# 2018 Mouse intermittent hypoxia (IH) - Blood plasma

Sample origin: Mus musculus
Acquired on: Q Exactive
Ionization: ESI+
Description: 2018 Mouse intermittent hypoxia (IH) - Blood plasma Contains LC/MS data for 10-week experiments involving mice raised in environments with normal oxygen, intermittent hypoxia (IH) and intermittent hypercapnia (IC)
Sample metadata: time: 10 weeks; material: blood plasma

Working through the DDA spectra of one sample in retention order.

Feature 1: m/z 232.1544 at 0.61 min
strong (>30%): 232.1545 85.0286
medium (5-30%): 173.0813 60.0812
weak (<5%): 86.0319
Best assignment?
[M+H]+ of CAR 4:0, C11H21NO4; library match, given at the level the spectrum supports. Belongs to acylcarnitine.
Fragment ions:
- 232.1545: C11H22NO4+ (precursor)
- 173.0813: C8H13O4+
- 85.0286: C4H5O2+
- 60.0812: C3H10N+

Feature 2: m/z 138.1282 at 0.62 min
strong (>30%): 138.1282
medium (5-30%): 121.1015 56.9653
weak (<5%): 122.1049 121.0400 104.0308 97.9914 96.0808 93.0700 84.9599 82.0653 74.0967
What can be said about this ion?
The ion is C9H16N+. Estimated probability 0.95.
Fragment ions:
- 138.1282: C9H16N+ (precursor)
- 121.1015: C9H13+
- 96.0808: C6H10N+
- 93.0700: C7H9+
- 82.0653: C5H8N+
- 74.0967: C4H12N+

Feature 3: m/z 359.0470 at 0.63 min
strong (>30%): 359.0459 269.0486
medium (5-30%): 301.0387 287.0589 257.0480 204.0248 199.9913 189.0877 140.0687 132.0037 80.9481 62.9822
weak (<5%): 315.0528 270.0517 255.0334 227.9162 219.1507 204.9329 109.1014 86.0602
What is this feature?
Not annotated.

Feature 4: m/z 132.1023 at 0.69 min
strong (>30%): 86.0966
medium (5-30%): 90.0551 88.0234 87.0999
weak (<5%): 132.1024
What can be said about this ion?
C6H14NO2+; most likely C6H13NO2 as [M+H]+. No structure assigned. Class: Carboxylic acids and derivatives. Estimated probability 0.96.
Fragment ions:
- 132.1024: C6H14NO2+ (precursor)
- 90.0551: C3H8NO2+
- 86.0966: C5H12N+
Candidates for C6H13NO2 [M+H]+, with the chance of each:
- Leucine, CC(C)CC(N)C(=O)O: 0.49
- Isoleucine, CCC(C)C(N)C(=O)O: 0.08
- Norleucine, CCCCC(N)C(=O)O: 0.03
- something else: 0.40

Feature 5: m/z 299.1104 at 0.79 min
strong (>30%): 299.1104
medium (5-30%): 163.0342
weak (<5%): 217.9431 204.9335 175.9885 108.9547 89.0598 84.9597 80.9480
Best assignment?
Not annotated.

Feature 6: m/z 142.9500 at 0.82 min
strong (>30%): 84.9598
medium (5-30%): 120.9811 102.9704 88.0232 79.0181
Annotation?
Unassigned.

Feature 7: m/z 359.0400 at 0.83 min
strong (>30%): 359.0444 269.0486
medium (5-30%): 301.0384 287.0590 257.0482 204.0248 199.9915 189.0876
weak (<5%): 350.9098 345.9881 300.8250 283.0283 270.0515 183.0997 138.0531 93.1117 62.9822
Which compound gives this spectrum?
Unassigned.

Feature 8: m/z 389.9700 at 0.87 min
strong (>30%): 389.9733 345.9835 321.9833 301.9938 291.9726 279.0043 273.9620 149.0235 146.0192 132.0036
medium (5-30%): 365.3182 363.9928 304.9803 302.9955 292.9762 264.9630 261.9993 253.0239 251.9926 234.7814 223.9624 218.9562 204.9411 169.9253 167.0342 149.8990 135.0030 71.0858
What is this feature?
No confident match or formula.

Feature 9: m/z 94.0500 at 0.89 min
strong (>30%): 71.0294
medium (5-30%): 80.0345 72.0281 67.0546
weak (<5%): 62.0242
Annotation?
Not annotated.

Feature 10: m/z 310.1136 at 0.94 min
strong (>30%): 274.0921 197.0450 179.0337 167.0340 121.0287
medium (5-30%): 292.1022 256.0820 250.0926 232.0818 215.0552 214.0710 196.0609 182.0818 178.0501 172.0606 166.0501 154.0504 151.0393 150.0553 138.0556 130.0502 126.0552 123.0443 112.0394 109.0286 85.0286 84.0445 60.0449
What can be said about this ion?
C11H19NO9, seen as [M+H]+. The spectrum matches N-acetylneuraminate, CC(O)=NC1C(O)CC(O)(C(=O)O)OC1C(O)C(O)CO (MSI level 2). Could also be Aceneuramic acid (CC(=O)NC(C(O)CC(=O)C(=O)O)C(O)C(O)C(O)CO). Belongs to Organic oxygen compounds / Organooxygen compounds.
Fragment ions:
- 292.1022: C11H18NO8+
- 274.0921: C11H16NO7+
- 256.0820: C11H14NO6+
- 250.0926: C9H16NO7+
- 232.0818: C9H14NO6+
- 215.0552: C9H11O6+
- 214.0710: C9H12NO5+
- 197.0450: C9H9O5+
- 196.0609: C9H10NO4+
- 179.0337: C9H7O4+
- 178.0501: C9H8NO3+
- 172.0606: C7H10NO4+
- 167.0340: C8H7O4+
- 166.0501: C8H8NO3+
- 154.0504: C7H8NO3+
- 151.0393: C8H7O3+
- 150.0553: C8H8NO2+
- 138.0556: C7H8NO2+
- 130.0502: C5H8NO3+
- 126.0552: C6H8NO2+
- 123.0443: C7H7O2+
- 121.0287: C7H5O2+
- 112.0394: C5H6NO2+
- 109.0286: C6H5O2+
- 85.0286: C4H5O2+
- 84.0445: C4H6NO+
- 60.0449: C2H6NO+

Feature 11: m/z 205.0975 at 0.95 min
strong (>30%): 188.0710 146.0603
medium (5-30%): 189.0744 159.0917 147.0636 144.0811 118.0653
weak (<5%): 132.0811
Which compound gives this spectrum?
Putatively Tryptophan (C11H12N2O2, [M+H]+): NC(Cc1c[nH]c2ccccc12)C(=O)O Could also be O=C(O)CNCc1c[nH]c2ccccc12. Class: Organoheterocyclic compounds / Indoles and derivatives.
Fragment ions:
- 188.0710: C11H10NO2+
- 159.0917: C10H11N2+
- 146.0603: C9H8NO+
- 144.0811: C10H10N+
- 132.0811: C9H10N+
- 118.0653: C8H8N+

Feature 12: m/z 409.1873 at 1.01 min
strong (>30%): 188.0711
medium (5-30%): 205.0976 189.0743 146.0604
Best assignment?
The ion is C22H25N4O4+. Class: Indoles and derivatives. Estimated probability 0.99.
Fragment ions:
- 205.0976: C11H13N2O2+
- 188.0711: C11H10NO2+
- 146.0604: C9H8NO+
Candidates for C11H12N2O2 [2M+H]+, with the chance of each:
- Tryptophan, NC(Cc1c[nH]c2ccccc12)C(=O)O: 0.30
- something else: 0.70

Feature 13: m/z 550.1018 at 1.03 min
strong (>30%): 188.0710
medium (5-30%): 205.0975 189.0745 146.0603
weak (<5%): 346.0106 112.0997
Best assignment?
No confident match or formula.

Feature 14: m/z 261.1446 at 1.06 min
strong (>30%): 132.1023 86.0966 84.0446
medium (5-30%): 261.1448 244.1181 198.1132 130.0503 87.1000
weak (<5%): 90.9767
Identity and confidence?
Level 2: gamma-Glutamylleucine | C11H20N2O5 | [M+H]+ | CC(C)CC(NC(=O)CCC(N)C(=O)O)C(=O)O Stereochemistry is not determined. Class: Carboxylic acids and derivatives.
Fragment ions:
- 261.1448: C11H21N2O5+ (precursor)
- 244.1181: C11H18NO5+
- 198.1132: C10H16NO3+
- 132.1023: C6H14NO2+
- 130.0503: C5H8NO3+
- 86.0966: C5H12N+
- 84.0446: C4H6NO+

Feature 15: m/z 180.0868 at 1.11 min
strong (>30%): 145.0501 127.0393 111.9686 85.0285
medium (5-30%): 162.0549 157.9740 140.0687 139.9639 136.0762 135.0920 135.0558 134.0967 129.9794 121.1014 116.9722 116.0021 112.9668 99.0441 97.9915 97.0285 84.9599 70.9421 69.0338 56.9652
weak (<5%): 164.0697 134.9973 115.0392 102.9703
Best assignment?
The ion is C6H14NO5+. Estimated probability 0.93.
Fragment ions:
- 145.0501: C6H9O4+
- 127.0393: C6H7O3+
- 115.0392: C5H7O3+
- 99.0441: C5H7O2+
- 97.0285: C5H5O2+
- 85.0285: C4H5O2+
- 69.0338: C4H5O+

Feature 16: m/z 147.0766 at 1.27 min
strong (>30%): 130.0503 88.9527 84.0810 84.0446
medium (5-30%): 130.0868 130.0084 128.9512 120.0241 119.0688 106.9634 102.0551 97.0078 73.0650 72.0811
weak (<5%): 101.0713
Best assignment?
C5H10N2O3, seen as [M+H]+; assigned to Glutamine, NC(=O)CCC(N)C(=O)O. Class: Carboxylic acids and derivatives. Estimated probability 0.91.
Fragment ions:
- 130.0503: C5H8NO3+
- 102.0551: C4H8NO2+
- 101.0713: C4H9N2O+
- 84.0446: C4H6NO+
- 73.0650: C4H9O+
- 72.0811: C4H10N+
Candidates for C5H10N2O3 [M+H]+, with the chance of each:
- Glutamine, NC(=O)CCC(N)C(=O)O: 0.91
- something else: 0.09

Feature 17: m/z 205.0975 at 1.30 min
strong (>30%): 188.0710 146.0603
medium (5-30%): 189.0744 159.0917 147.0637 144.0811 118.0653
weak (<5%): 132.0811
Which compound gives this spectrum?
Level 2: Tryptophan | C11H12N2O2 | [M+H]+ | NC(Cc1c[nH]c2ccccc12)C(=O)O The spectrum does not separate it from O=C(O)CNCc1c[nH]c2ccccc12. (Organoheterocyclic compounds > Indoles and derivatives).
Fragment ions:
- 188.0710: C11H10NO2+
- 159.0917: C10H11N2+
- 146.0603: C9H8NO+
- 144.0811: C10H10N+
- 132.0811: C9H10N+
- 118.0653: C8H8N+

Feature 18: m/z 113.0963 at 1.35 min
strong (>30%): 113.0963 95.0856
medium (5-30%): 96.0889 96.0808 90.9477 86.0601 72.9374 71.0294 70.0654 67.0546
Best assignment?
C7H13O+; most likely C7H12O as [M+H]+. No structure assigned. Class: Organooxygen compounds. Estimated probability 0.97.
Fragment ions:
- 113.0963: C7H13O+ (precursor)
- 95.0856: C7H11+
- 67.0546: C5H7+
Candidates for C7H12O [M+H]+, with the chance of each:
- 2-methylcyclohexanone, CC1CCCCC1=O: 0.39
- 5-Methyl-5-hexen-2-one, C=C(C)CCC(C)=O: 0.15
- 5-Hepten-2-one, CC=CCCC(C)=O: 0.10
- Cycloheptanone, O=C1CCCCCC1: 0.05
- 3-methylcyclohexanone, CC1CCCC(=O)C1: 0.05
- something else: 0.26

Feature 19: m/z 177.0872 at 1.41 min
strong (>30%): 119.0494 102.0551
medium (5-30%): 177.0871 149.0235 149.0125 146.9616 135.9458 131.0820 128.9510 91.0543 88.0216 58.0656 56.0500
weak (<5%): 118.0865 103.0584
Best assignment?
C6H13N2O4+; most likely C6H12N2O4 as [M+H]+. No structure assigned. Class: Carboxylic acids and derivatives. Estimated probability 0.97.
Fragment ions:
- 177.0871: C6H13N2O4+ (precursor)
- 131.0820: C5H11N2O2+
- 118.0865: C5H12NO2+
- 102.0551: C4H8NO2+
- 58.0656: C3H8N+
- 56.0500: C3H6N+
Candidates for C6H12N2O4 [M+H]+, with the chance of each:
- Ethylenediaminediacetic acid, O=C(O)CNCCNCC(=O)O: 0.45
- 2-amino-3-(carboxymethylamino)butanoic acid, CC(NCC(=O)O)C(N)C(=O)O: 0.25
- 2-amino-4-(2-aminoacetyl)oxybutanoic acid, NCC(=O)OCCC(N)C(=O)O: 0.06
- something else: 0.24

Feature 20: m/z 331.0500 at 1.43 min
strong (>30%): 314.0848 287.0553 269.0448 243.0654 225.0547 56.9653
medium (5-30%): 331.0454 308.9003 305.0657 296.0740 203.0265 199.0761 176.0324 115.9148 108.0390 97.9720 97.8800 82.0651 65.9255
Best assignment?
Unassigned.

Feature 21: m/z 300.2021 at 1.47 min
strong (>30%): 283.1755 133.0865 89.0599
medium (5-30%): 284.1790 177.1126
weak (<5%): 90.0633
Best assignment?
C12H26O7, seen as [M+NH4]+; assigned to Hexaethylene glycol, OCCOCCOCCOCCOCCOCCO. Class: Organooxygen compounds. Estimated probability 0.94.
Fragment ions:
- 283.1755: C12H27O7+
- 133.0865: C6H13O3+ (piece *CCOCCOCCO)
- 89.0599: C4H9O2+ (piece *CCOCCO)
Candidates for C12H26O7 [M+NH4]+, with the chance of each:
- Hexaethylene glycol, OCCOCCOCCOCCOCCOCCO: 0.94
- something else: 0.06

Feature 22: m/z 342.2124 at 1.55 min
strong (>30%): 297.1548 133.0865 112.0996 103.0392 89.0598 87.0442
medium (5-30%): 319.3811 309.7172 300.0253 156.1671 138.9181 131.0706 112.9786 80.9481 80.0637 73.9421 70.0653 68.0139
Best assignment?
C14H32NO8+; most likely C14H28O8 as [M+NH4]+. No structure assigned. Estimated probability 0.90.
Fragment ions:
- 297.1548: C12H25O8+
- 133.0865: C6H13O3+
- 131.0706: C6H11O3+
- 103.0392: C4H7O3+
- 89.0598: C4H9O2+
- 87.0442: C4H7O2+
Candidates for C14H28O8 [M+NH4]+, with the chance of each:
- CCOC(=O)COCCOCCOCCOCCOCCO: 0.18
- something else: 0.82
